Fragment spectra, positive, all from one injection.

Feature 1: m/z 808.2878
strong (>30%): 147.0440 [C9H7O2+] 175.0390 [C10H7O3+] 189.0545 [C11H9O3+] 193.0497 [C10H9O4+] 207.0652 [C11H11O4+] 225.0756 [C11H13O5+]
medium (5-30%): 119.0494 [C8H7O+] 123.0443 [C7H7O2+] 161.0592 [C10H9O2+] 165.0548 [C9H9O3+] 179.0697 [C10H11O3+]
weak (<5%): 91.0546 95.0496 [C6H7O+] 145.0494 149.0602
Call: C34H50NO21+; most likely C34H46O21 as [M+NH4]+. No structure assigned. Likely class: Prenol lipids. Observed at 3.8 min.
Possible structures for C34H46O21 [M+NH4]+ (probability): COC(=O)C1=COC(OC2OC(COC3C=C(CO)C4C(OC5OC(CO)C(O)C(O)C5O)OC=C(C(=O)OC)C34)C(O)C(O)C2O)C2C1C=CC2(O)CO 0.16; none of these 0.84

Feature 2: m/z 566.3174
strong (>30%): 209.1537 [C13H21O2+]
medium (5-30%): 85.0291 [C4H5O2+] 95.0497 [C6H7O+] 97.0288 [C5H5O2+] 109.1015 [C8H13+] 115.0390 [C5H7O3+] 133.0497 [C5H9O4+] 133.1014 [C10H13+] 153.0910 [C9H13O2+] 163.0388 [C9H7O3+] 173.1323 [C13H17+] 177.0544 [C10H9O3+] 191.1428 [C13H19O+] 207.0651 [C11H11O4+] 207.1377 [C13H19O2+] 227.1642 [C13H23O3+] 566.3177 [C26H48NO12+ (precursor)]
weak (<5%): 69.0339 87.0446 99.0445 [C5H7O2+] 109.0653 115.0765 121.1016 123.1169 127.0393 139.1127 145.0502 151.1116 167.1435 [C11H19O+] 189.0539 [C11H9O3+] 248.7520 452.1435
Call: C26H48NO12+; most likely C26H44O12 as [M+NH4]+. No structure assigned. Observed at 3.8 min.

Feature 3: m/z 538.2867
strong (>30%): 191.1430 [C13H19O+] 209.1536 [C13H21O2+]
medium (5-30%): 73.0290 [C3H5O2+] 85.0290 [C4H5O2+] 97.0289 [C5H5O2+] 107.0858 [C8H11+] 109.0651 109.1015 [C8H13+] 115.0392 [C5H7O3+] 121.1014 [C9H13+] 127.0392 133.0496 [C5H9O4+] 133.1012 [C10H13+] 145.0495 [C6H9O4+] 149.1326 [C11H17+] 151.1118 153.0909 [C9H13O2+] 163.1480 167.1431 173.1326 [C13H17+] 227.1638 [C13H23O3+]
weak (<5%): 69.0341 [C4H5O+] 83.0497 [C5H7O+] 95.0494 [C6H7O+] 97.0652 [C6H9O+] 99.0445 [C5H7O2+] 115.0757 123.1169 [C9H15+] 125.0962 135.0806 [C9H11O+] 139.1118 147.1168 163.0600 165.1273 175.1482 [C13H19+] 227.1292
Call: Level 3: related to the [M+NH4]+ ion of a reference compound, CC1CCC2(O1)C(C)(C)CC(OC1OC(COC3OCC(O)(CO)C3O)C(O)C(O)C1O)CC2(C)O, with -H2 (-2.0157 Da). Ion C24H44NO12+, neutral C24H40O12. Treat the relationship as a lead only. Observed at 3.8 min.

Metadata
Sample origin: Gardenia jasminoides
Mass spectrometer: Orbitrap Fusion
Material: leaf
Setting: botanical garden, adult live plants
Project: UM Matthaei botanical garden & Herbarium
